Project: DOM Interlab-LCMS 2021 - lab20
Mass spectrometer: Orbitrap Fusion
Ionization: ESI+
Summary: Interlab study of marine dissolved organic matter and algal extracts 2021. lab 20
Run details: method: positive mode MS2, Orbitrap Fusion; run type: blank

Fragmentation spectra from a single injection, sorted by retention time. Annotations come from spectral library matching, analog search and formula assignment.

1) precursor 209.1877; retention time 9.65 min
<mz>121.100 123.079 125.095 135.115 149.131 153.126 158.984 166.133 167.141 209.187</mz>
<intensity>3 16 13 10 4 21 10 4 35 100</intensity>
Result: Ion formula C14H25O+; adduct and structure open. Confidence 1.00.
Peaks:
  209.187: C14H25O+ precursor
  167.141: C11H19O+ (loss of C3H6)
  153.126: C10H17O+ (loss of C4H8)
  149.131: C11H17+ (loss of C3H8O)
  135.115: C10H15+ (loss of C4H10O)
  125.095: C8H13O+ (loss of C6H12)
  123.079: C8H11O+ (loss of C6H14)
  121.100: C9H13+ (loss of C5H12O)

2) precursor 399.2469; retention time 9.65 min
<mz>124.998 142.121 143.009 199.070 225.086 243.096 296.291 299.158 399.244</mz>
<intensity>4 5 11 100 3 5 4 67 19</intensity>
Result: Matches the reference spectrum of Tri(butoxyethyl)phosphate. Formula C18H39O7P, ion [M+H]+, structure CCCCOCCOP(=O)(OCCOCCCC)OCCOCCCC. The isomer CCCCOC(C)OP(=O)(OC(C)OCCCC)OC(C)OCCCC fits about as well. Compound class: Organic phosphoric acids and derivatives.
Peaks:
  399.244: C18H40O7P+ precursor
  299.158: C12H28O6P+ (loss of C6H12O)
  243.096: C8H20O6P+ (loss of C10H20O)
  225.086: C8H18O5P+ (loss of C10H22O2)
  199.070: C6H16O5P+
  143.009: C2H8O5P+
  124.998: C2H6O4P+

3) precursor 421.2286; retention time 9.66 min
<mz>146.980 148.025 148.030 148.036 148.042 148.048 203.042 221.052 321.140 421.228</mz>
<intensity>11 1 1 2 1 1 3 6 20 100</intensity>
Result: Ion C18H39NaO7P+, likely [M+Na]+ of C18H39O7P; structure open. Likely class: Organic phosphoric acids and derivatives. Confidence 0.97.
Structure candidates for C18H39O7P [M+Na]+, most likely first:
  Tri(butoxyethyl)phosphate, CCCCOCCOP(=O)(OCCOCCCC)OCCOCCCC, p=0.17
  not listed, p=0.83
Peaks:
  421.228: C18H39NaO7P+ precursor
  321.140: C12H27NaO6P+ (loss of C6H12O)
  221.052: C6H15NaO5P+
  203.042: C6H13NaO4P+
  146.980: C2H5NaO4P+

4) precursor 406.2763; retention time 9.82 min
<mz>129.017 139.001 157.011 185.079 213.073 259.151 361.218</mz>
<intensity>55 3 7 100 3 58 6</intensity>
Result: Ion C20H40NO7+, likely [M+NH4]+ of C20H36O7; structure open. Likely class: Carboxylic acids and derivatives. Confidence 0.99.
Structure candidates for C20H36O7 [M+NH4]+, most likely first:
  CCCCCCOC(=O)C(O)(CC(=O)OCCCC)CC(=O)OCCCC, p=0.28
  CCCCCCOC(=O)CC(O)(CC(=O)OCCCC)C(=O)OCCCC (in silico), p=0.15
  tributyl 2-ethoxypropane-1,2,3-tricarboxylate, CCCCOC(=O)CC(CC(=O)OCCCC)(OCC)C(=O)OCCCC, p=0.04
  not listed, p=0.53
Peaks:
  361.218: C18H33O7+ (loss of C2H7N)
  259.151: C13H23O5+ (loss of C7H17NO2)
  185.079: C9H13O4+
  157.011: C6H5O5+
  129.017: C5H5O4+

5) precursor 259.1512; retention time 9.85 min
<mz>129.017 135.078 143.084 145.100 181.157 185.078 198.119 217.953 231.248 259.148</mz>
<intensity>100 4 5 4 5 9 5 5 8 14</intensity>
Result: Unassigned.

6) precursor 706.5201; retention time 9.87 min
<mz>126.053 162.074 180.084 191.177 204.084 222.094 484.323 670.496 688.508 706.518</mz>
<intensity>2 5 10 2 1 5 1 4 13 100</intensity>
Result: Ion C41H72NO8+, likely [M+H]+ of C41H71NO8; structure open. Likely class: Prenol lipids. Confidence 0.93.
Structure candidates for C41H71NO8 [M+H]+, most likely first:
  Bacteriohop-6-enetetrol carbapseudopentose ether, CC(CCC(O)C(O)C(O)COC1C(N)C(O)C(O)C1(O)CO)C1CCC2(C)C1CCC1(C)C2CCC2C3(C)CCCC(C)(C)C3C=CC21C, p=0.30
  CC(CCC(=O)C(O)C(O)COC1OC(CO)C(O)C(O)C1N)C1CCC2(C)C1CCC1(C)C2CCC2C3(C)CCCC(C)(C)C3CCC21C, p=0.05
  not listed, p=0.65
Peaks:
  706.518: C41H72NO8+ precursor
  688.508: C41H70NO7+ (loss of H2O)
  670.496: C41H68NO6+ (loss of 2 H2O)
  222.094: C8H16NO6+
  204.084: C8H14NO5+
  191.177: C14H23+
  180.084: C6H14NO5+
  162.074: C6H12NO4+
  126.053: C6H8NO2+

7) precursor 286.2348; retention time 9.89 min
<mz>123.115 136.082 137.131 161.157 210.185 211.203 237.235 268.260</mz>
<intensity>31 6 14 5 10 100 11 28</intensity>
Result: Ion formula C16H32NO3+; adduct and structure open. Confidence 0.95.
Peaks:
  211.203: C14H27O+ (loss of C2H5NO2)
  137.131: C10H17+ (loss of C6H15NO3)
  123.115: C9H15+ (loss of C7H17NO3)

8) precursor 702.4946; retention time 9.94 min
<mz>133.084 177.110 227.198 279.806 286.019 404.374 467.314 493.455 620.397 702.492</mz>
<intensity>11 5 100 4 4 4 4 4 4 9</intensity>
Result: No annotation.

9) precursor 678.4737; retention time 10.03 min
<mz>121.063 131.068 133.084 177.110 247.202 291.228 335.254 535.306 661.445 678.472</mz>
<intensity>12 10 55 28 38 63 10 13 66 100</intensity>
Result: Tentative composition C35H68NO11+. Confidence 0.78.
Peaks:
  678.472: C35H68NO11+ precursor
  661.445: C35H65O11+ (loss of NH3)
  535.306: C26H47O11+ (loss of C9H21N)
  335.254: C21H35O3+
  291.228: C19H31O2+
  247.202: C17H27O+
  177.110: C8H17O4+
  133.084: C6H13O3+
  131.068: C6H11O3+
  121.063: C8H9O+

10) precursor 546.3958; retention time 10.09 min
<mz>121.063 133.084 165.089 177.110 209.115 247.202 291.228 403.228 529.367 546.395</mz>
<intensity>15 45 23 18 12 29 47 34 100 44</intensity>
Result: Ion C29H56NO8+, likely [M+NH4]+ of C29H52O8; structure open. Likely class: Benzene and substituted derivatives. Confidence 0.97.
Structure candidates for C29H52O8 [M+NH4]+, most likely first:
  CCCCCCC(C)(C)c1ccc(OCCOCCOCCOCCOCCOCCOCCO)cc1, p=0.31
  CCCCCCCCCc1ccc(OCCOCCOCCOCCOCCOCCOCCO)cc1, p=0.15
  CCC(C)CCC(CC)c1ccc(OCCOCCOCCOCCOCCOCCOCCO)cc1, p=0.05
  CC(C)CCCCCCc1ccc(OCCOCCOCCOCCOCCOCCOCCO)cc1, p=0.04
  not listed, p=0.45
Peaks:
  546.395: C29H56NO8+ precursor
  529.367: C29H53O8+ (loss of NH3)
  403.228: C20H35O8+ (loss of C9H21N)
  291.228: C19H31O2+
  247.202: C17H27O+
  209.115: C12H17O3+
  165.089: C10H13O2+
  121.063: C8H9O+

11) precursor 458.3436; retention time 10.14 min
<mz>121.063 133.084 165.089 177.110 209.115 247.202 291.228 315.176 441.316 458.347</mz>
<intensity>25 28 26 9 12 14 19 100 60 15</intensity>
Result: Ion C25H48NO6+, likely [M+NH4]+ of C25H44O6; structure open. Likely class: Benzene and substituted derivatives. Confidence 0.98.
Structure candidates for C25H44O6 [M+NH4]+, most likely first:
  CCCCCCC(C)(C)c1ccc(OCCOCCOCCOCCOCCO)cc1, p=0.50
  CCCCCCCCCc1ccc(OCCOCCOCCOCCOCCO)cc1, p=0.06
  CCC(C)CCC(CC)c1ccc(OCCOCCOCCOCCOCCO)cc1, p=0.04
  CCCCCC(C)(CC)c1ccc(OCCOCCOCCOCCOCCO)cc1, p=0.04
  not listed, p=0.36
Peaks:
  458.347: C25H48NO6+ precursor
  441.316: C25H45O6+ (loss of NH3)
  315.176: C16H27O6+ (loss of C9H21N)
  247.202: C17H27O+
  209.115: C12H17O3+
  165.089: C10H13O2+
  121.063: C8H9O+

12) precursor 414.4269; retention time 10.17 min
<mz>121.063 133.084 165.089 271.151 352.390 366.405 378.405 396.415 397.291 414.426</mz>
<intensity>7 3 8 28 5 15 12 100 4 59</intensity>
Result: Ion C26H56NO2+, likely [M+H]+ of C26H55NO2; structure open. Confidence 0.96.
Peaks:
  414.426: C26H56NO2+ precursor
  396.415: C26H54NO+ (loss of H2O)
  378.405: C26H52N+ (loss of 2 H2O)
  366.405: C25H52N+ (loss of CH4O2)
  352.390: C24H50N+ (loss of C2H6O2)

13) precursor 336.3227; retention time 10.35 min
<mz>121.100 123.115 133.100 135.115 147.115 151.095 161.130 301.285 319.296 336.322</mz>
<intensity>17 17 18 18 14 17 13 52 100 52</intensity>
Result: Ion formula C22H42NO+; adduct and structure open. Confidence 0.99.
Peaks:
  336.322: C22H42NO+ precursor
  319.296: C22H39O+ (loss of NH3)
  301.285: C22H37+ (loss of H2O + NH3)
  161.130: C12H17+ (loss of C10H25NO)
  147.115: C11H15+ (loss of C11H27NO)
  135.115: C10H15+
  133.100: C10H13+
  123.115: C9H15+
  121.100: C9H13+

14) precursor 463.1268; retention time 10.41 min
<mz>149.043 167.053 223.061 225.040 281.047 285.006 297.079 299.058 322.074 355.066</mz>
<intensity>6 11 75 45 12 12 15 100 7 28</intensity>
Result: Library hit: CC1CN(c2ccc(OC(F)(F)F)cc2)CC(C)N1S(=O)(=O)c1cccc2c1CC(C(=O)O)C2; C23H25F3N2O5S; [M+H-2H2O]+.
Peaks:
  355.066: C19H10F3N2O2+ (loss of C4H12OS)
  299.058: C16H13NO3S+•
  297.079: C20H10FN2+ (loss of C3H12F2O3S)
  281.047: C16H11NO2S+•

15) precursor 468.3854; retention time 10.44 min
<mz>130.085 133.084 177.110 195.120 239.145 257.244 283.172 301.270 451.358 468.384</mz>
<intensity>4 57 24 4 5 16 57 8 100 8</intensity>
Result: Ion C24H54NO7+, likely [M+NH4]+ of C24H50O7; structure open. Likely class: Organooxygen compounds. Confidence 0.95.
Structure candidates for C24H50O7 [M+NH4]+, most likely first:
  Hexaethylene glycol monododecyl ether, CCCCCCCCCCCCOCCOCCOCCOCCOCCOCCO, p=0.45
  CCCCCCCCCCC(C)OCCOCCOCCOCCOCCOCCO (in silico), p=0.04
  CCCCCCCC(CCCC)OCCOCCOCCOCCOCCOCCO, p=0.03
  not listed, p=0.48
Peaks:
  468.384: C24H54NO7+ precursor
  451.358: C24H51O7+ (loss of NH3)
  283.172: C12H27O7+ (loss of C12H27N)
  257.244: C16H33O2+
  239.145: C10H23O6+

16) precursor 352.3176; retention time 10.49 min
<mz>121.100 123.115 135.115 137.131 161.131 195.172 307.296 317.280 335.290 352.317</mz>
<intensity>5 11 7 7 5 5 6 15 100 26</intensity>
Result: Ion formula C22H42NO2+; adduct and structure open. Confidence 0.99.
Peaks:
  352.317: C22H42NO2+ precursor
  335.290: C22H39O2+ (loss of NH3)
  317.280: C22H37O+ (loss of H2O + NH3)
  307.296: C21H39O+ (loss of CH3NO)
  195.172: C13H23O+ (loss of C9H19NO)
  161.131: C12H17+ (loss of C10H25NO2)
  137.131: C10H17+
  135.115: C10H15+
  123.115: C9H15+
  121.100: C9H13+

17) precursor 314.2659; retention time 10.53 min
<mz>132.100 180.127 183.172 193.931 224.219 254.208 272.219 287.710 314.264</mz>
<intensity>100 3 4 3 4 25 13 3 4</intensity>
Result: Ion C18H36NO3+, likely [M+H]+ of C18H35NO3; structure open. Likely class: Carboxylic acids and derivatives. Confidence 0.95.
Structure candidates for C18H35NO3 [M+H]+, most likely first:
  propan-2-yl 2-[dodecanoyl(methyl)amino]acetate, CCCCCCCCCCCC(=O)N(C)CC(=O)OC(C)C, p=0.30
  propyl 2-[dodecanoyl(methyl)amino]acetate, CCCCCCCCCCCC(=O)N(C)CC(=O)OCCC, p=0.05
  carboxymethyl-dodecanoyl-methyl-propan-2-ylazanium, CCCCCCCCCCCC(=O)[N+](C)(CC(=O)[O-])C(C)C, p=0.03
  not listed, p=0.62
Peaks:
  314.264: C18H36NO3+ precursor
  272.219: C15H30NO3+ (loss of C3H6)
  254.208: C15H28NO2+ (loss of C3H8O)
  132.100: C6H14NO2+ (loss of C12H22O)

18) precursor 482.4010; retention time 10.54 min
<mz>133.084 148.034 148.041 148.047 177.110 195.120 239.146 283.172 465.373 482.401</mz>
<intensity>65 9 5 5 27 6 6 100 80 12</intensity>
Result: Ion C25H56NO7+, likely [M+NH4]+ of C25H52O7; structure open. Likely class: Organooxygen compounds. Confidence 0.91.
Structure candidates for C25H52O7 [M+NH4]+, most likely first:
  CCCCCCCCCCCCCOCCOCCOCCOCCOCCOCCO, p=0.20
  CCCCCCCCCCCC(C)OCCOCCOCCOCCOCCOCCO (in silico), p=0.10
  not listed, p=0.70
Peaks:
  482.401: C25H56NO7+ precursor
  465.373: C25H53O7+ (loss of NH3)
  283.172: C12H27O7+ (loss of C13H29N)
  239.146: C10H23O6+
  195.120: C8H19O5+

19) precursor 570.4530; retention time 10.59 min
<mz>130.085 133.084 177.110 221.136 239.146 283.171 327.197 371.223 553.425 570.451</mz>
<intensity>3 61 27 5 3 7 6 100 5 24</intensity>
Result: Ion C29H64NO9+, likely [M+NH4]+ of C29H60O9; structure open. Confidence 0.94.
Structure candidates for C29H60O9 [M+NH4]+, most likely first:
  CCCCCCCCCCCC(C)OCCOCCOCCOCCOCCOCCOCCOCCO, p=0.23
  CCCCCCCCCCCCCOCCOCCOCCOCCOCCOCCOCCOCCO, p=0.06
  CCCCCCC(CCCCCC)OCCOCCOCCOCCOCCOCCOCCOCCO (in silico), p=0.03
  not listed, p=0.68
Peaks:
  570.451: C29H64NO9+ precursor
  553.425: C29H61O9+ (loss of NH3)
  371.223: C16H35O9+ (loss of C13H29N)
  327.197: C14H31O8+
  283.171: C12H27O7+
  221.136: C10H21O5+
  177.110: C8H17O4+
  133.084: C6H13O3+

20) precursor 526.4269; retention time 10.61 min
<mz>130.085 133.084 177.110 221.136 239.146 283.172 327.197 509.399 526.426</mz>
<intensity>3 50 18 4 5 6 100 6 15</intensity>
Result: Ion C27H60NO8+, likely [M+NH4]+ of C27H56O8; structure open. Likely class: Organooxygen compounds. Confidence 0.90.
Peaks:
  526.426: C27H60NO8+ precursor
  509.399: C27H57O8+ (loss of NH3)
  327.197: C14H31O8+ (loss of C13H29N)
  283.172: C12H27O7+
  239.146: C10H23O6+

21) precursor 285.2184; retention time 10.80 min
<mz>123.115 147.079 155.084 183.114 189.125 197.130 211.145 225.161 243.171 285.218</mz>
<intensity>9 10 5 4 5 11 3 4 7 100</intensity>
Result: Ion C20H29O+, likely [M+H]+ of C20H28O; structure open. Likely class: Prenol lipids. Confidence 0.77.
Structure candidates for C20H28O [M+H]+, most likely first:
  7-Dehydroabietanone, CC(C)c1ccc2c(c1)C(=O)CC1C(C)(C)CCCC21C, p=0.49
  not listed, p=0.51
Peaks:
  285.218: C20H29O+ precursor
  243.171: C17H23O+ (loss of C3H6)
  225.161: C17H21+ (loss of C3H8O)
  211.145: C16H19+ (loss of C4H10O)
  197.130: C15H17+ (loss of C5H12O)
  189.125: C13H17O+ (loss of C7H12)
  183.114: C14H15+ (loss of C6H14O)
  155.084: C12H11+ (loss of C8H18O)
  147.079: C10H11O+ (loss of C10H18)
  123.115: C9H15+ (loss of C11H14O)

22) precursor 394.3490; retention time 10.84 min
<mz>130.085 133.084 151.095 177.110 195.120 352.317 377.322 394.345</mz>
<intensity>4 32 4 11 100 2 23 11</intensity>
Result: Ion C21H48NO5+, likely [M+NH4]+ of C21H44O5; structure open. Likely class: Organooxygen compounds. Confidence 0.95.
Structure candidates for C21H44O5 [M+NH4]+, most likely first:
  2-[2-[2-(2-tridecoxyethoxy)ethoxy]ethoxy]ethanol, CCCCCCCCCCCCCOCCOCCOCCOCCO, p=0.43
  2-[2-[2-(2-tridecan-7-yloxyethoxy)ethoxy]ethoxy]ethanol, CCCCCCC(CCCCCC)OCCOCCOCCOCCO, p=0.03
  CCCCCCCCCCCC(C)OCCOCCOCCOCCO (in silico), p=0.03
  not listed, p=0.51
Peaks:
  394.345: C21H48NO5+ precursor
  377.322: C21H45O5+ (loss of NH3)
  195.120: C8H19O5+ (loss of C13H29N)
  151.095: C6H15O4+

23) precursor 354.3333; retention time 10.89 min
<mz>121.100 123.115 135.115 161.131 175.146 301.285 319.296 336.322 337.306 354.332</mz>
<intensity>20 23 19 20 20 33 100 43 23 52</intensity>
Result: Ion formula C22H44NO2+; adduct and structure open. Confidence 1.00.
Peaks:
  354.332: C22H44NO2+ precursor
  337.306: C22H41O2+ (loss of NH3)
  336.322: C22H42NO+ (loss of H2O)
  319.296: C22H39O+ (loss of H2O + NH3)
  301.285: C22H37+ (loss of 2 H2O + NH3)
  175.146: C13H19+ (loss of C9H25NO2)
  161.131: C12H17+ (loss of C10H27NO2)
  135.115: C10H15+
  123.115: C9H15+
  121.100: C9H13+

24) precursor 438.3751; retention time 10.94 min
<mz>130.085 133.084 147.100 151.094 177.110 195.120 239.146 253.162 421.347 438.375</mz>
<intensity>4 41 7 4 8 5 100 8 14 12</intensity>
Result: Ion C23H52NO6+, likely [M+NH4]+ of C23H48O6; structure open. Likely class: Organooxygen compounds. Confidence 0.91.
Structure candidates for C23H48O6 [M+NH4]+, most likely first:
  2-[2-[2-[2-(2-tridecoxyethoxy)ethoxy]ethoxy]ethoxy]ethanol, CCCCCCCCCCCCCOCCOCCOCCOCCOCCO, p=0.16
  CCCCCCCCCCCC(C)OCCOCCOCCOCCOCCO (in silico), p=0.12
  not listed, p=0.72
Peaks:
  438.375: C23H52NO6+ precursor
  421.347: C23H49O6+ (loss of NH3)
  253.162: C11H25O6+ (loss of C12H27N)
  239.146: C10H23O6+ (loss of C13H29N)
  195.120: C8H19O5+
  147.100: C7H15O3+

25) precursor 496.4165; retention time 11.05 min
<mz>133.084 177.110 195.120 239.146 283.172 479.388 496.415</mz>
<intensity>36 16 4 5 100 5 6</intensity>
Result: Ion C26H58NO7+, likely [M+NH4]+ of C26H54O7; structure open. Likely class: Organooxygen compounds. Confidence 0.94.
Structure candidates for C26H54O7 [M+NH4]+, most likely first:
  3,6,9,12,15,18-Hexaoxadotriacontan-1-ol, CCCCCCCCCCCCCCOCCOCCOCCOCCOCCOCCO, p=0.43
  CCCCCCCCCCCCC(C)OCCOCCOCCOCCOCCOCCO (in silico), p=0.07
  not listed, p=0.50
Peaks:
  496.415: C26H58NO7+ precursor
  479.388: C26H55O7+ (loss of NH3)
  283.172: C12H27O7+
  239.146: C10H23O6+
  195.120: C8H19O5+

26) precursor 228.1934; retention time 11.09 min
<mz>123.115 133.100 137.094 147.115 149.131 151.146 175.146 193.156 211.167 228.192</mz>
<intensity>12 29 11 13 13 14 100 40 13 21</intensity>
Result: Ion C13H26NO2+, likely [M+NH4]+ of C13H22O2; structure open. Confidence 0.70.
Peaks:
  228.192: C13H26NO2+ precursor
  211.167: C13H23O2+ (loss of NH3)
  193.156: C13H21O+ (loss of H2O + NH3)
  175.146: C13H19+ (loss of 2 H2O + NH3)
  151.146: C11H19+ (loss of C2H7NO2)
  149.131: C11H17+ (loss of C2H9NO2)
  147.115: C11H15+ (loss of C2H11NO2)
  133.100: C10H13+ (loss of C3H13NO2)
  123.115: C9H15+ (loss of C4H11NO2)

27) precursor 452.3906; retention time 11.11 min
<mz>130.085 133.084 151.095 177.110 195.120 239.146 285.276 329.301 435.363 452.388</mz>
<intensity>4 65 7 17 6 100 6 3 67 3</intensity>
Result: Ion C24H54NO6+, likely [M+NH4]+ of C24H50O6; structure open. Likely class: Organooxygen compounds. Confidence 0.97.
Structure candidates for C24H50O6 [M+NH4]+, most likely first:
  CCCCCCCCCCCCCCOCCOCCOCCOCCOCCO, p=0.43
  CCCCCCCCCCCCC(C)OCCOCCOCCOCCOCCO (in silico), p=0.05
  not listed, p=0.52
Peaks:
  452.388: C24H54NO6+ precursor
  435.363: C24H51O6+ (loss of NH3)
  239.146: C10H23O6+
  195.120: C8H19O5+
  151.095: C6H15O4+

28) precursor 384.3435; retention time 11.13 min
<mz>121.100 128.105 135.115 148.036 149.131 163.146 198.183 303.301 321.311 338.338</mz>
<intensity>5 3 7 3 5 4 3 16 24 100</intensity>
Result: Ion C23H46NO3+, likely [M+H]+ of C23H45NO3; structure open. Confidence 0.91.
Structure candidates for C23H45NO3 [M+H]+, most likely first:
  23-amino-23-oxotricosanoic acid, NC(=O)CCCCCCCCCCCCCCCCCCCCCC(=O)O, p=0.33
  N-Stearoyl valine, CCCCCCCCCCCCCCCCCC(=O)NC(C(=O)O)C(C)C, p=0.04
  not listed, p=0.63
Peaks:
  338.338: C22H44NO+ (loss of CH2O2)
  321.311: C22H41O+ (loss of CH5NO2)
  303.301: C22H39+ (loss of CH7NO3)
  149.131: C11H17+
  135.115: C10H15+
  121.100: C9H13+

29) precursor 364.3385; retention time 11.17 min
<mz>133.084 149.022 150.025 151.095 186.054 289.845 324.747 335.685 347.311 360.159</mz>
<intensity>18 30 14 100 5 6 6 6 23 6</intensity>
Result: Ion C20H46NO4+, likely [M+NH4]+ of C20H42O4; structure open. Confidence 0.92.
Structure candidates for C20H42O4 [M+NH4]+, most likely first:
  2-[2-(2-tetradecoxyethoxy)ethoxy]ethanol, CCCCCCCCCCCCCCOCCOCCOCCO, p=0.45
  CCC(C)CCCCCCCCCCOCCOCCOCCO (in silico), p=0.03
  not listed, p=0.52
Peaks:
  347.311: C20H43O4+ (loss of NH3)
  151.095: C6H15O4+

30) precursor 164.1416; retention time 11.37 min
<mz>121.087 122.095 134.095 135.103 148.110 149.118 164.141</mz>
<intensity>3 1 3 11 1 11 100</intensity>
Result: Ion C11H18N+, likely [M+H]+ of C11H17N; structure open. Likely class: Pyridines and derivatives. Confidence 0.97.
Peaks:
  164.141: C11H18N+ precursor
  149.118: C10H15N+•
  148.110: C10H14N+ (loss of CH4)
  135.103: C9H13N+•
  134.095: C9H12N+ (loss of C2H6)
  122.095: C8H12N+ (loss of C3H6)
  121.087: C8H11N+•

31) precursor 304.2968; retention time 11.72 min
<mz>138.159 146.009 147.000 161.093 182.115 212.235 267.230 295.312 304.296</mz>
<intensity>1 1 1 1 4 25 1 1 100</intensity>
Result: Ion formula C21H38N+; adduct and structure open. Likely class: Benzene and substituted derivatives. Confidence 1.00.
Peaks:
  304.296: C21H38N+ precursor
  212.235: C14H30N+ (loss of C7H8)

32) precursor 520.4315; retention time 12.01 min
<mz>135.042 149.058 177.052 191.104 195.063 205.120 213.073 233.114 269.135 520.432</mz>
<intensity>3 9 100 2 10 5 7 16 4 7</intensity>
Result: Ion C32H58NO4+, likely [M+NH4]+ of C32H54O4; structure open. Confidence 0.91.
Peaks:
  520.432: C32H58NO4+ precursor
  233.114: C14H17O3+
  205.120: C13H17O2+
  195.063: C10H11O4+
  177.052: C10H9O3+
  149.058: C9H9O2+

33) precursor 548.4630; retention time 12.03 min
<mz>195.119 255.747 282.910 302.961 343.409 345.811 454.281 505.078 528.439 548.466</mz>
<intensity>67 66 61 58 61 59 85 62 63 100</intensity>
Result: Unassigned.

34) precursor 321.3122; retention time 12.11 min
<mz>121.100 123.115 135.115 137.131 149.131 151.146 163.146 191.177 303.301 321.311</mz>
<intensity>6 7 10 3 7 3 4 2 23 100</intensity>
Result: Ion formula C22H41O+; adduct and structure open. Likely class: Fatty Acyls. Confidence 0.99.
Peaks:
  321.311: C22H41O+ precursor
  303.301: C22H39+ (loss of H2O)
  191.177: C14H23+ (loss of C8H18O)
  163.146: C12H19+ (loss of C10H22O)
  151.146: C11H19+ (loss of C11H22O)
  149.131: C11H17+ (loss of C11H24O)
  137.131: C10H17+ (loss of C12H24O)
  135.115: C10H15+ (loss of C12H26O)
  123.115: C9H15+ (loss of C13H26O)
  121.100: C9H13+

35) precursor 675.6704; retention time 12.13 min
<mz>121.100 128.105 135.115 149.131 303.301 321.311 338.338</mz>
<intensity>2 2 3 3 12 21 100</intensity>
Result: Ion formula C44H87N2O2+; adduct and structure open. Confidence 0.98.
Peaks:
  338.338: C22H44NO+
  321.311: C22H41O+
  303.301: C22H39+

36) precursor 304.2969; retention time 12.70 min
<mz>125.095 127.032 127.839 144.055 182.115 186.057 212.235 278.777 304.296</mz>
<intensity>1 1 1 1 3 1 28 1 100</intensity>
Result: Ion formula C21H38N+; adduct and structure open. Likely class: Benzene and substituted derivatives. Confidence 1.00.
Peaks:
  304.296: C21H38N+ precursor
  212.235: C14H30N+ (loss of C7H8)

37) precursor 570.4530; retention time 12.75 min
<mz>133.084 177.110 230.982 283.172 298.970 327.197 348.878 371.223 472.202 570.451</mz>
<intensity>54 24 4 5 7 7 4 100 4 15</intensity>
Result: Ion C29H64NO9+, likely [M+NH4]+ of C29H60O9; structure open. Confidence 0.91.
Structure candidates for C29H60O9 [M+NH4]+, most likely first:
  CCCCCCCCCCCC(C)OCCOCCOCCOCCOCCOCCOCCOCCO, p=0.23
  CCCCCCCCCCCCCOCCOCCOCCOCCOCCOCCOCCOCCO, p=0.06
  CCCCCCC(CCCCCC)OCCOCCOCCOCCOCCOCCOCCOCCO (in silico), p=0.03
  not listed, p=0.68
Peaks:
  570.451: C29H64NO9+ precursor
  371.223: C16H35O9+ (loss of C13H29N)
  327.197: C14H31O8+
  283.172: C12H27O7+
  177.110: C8H17O4+
  133.084: C6H13O3+

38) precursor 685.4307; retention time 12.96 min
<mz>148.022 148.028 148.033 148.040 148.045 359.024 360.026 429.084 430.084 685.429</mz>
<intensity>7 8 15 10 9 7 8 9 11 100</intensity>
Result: Unknown.

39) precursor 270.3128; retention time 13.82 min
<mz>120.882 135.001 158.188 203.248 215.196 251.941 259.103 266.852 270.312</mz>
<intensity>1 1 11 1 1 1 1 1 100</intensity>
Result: Ion formula C18H40N+; adduct and structure open. Likely class: Organonitrogen compounds. Confidence 0.98.
Peaks:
  270.312: C18H40N+ precursor
  158.188: C10H24N+ (loss of C8H16)

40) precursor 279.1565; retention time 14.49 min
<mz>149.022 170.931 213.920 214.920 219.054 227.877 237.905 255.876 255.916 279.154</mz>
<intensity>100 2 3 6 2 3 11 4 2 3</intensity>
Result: Ion C16H23O4+, likely [M+H]+ of C16H22O4; structure open. Likely class: Benzene and substituted derivatives. Confidence 0.99.
Structure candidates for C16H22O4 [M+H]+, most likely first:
  Dibutyl phthalate, CCCCOC(=O)c1ccccc1C(=O)OCCCC, p=0.12
  Diisobutyl phthalate, CC(C)COC(=O)c1ccccc1C(=O)OCC(C)C, p=0.11
  2-O-pentan-2-yl 1-O-propyl benzene-1,2-dicarboxylate, CCCOC(=O)c1ccccc1C(=O)OC(C)CCC, p=0.09
  Octyl hydrogen phthalate, CCCCCCCCOC(=O)c1ccccc1C(=O)O, p=0.06
  not listed, p=0.62
Peaks:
  279.154: C16H23O4+ precursor
  149.022: C8H5O3+ (loss of C8H18O)
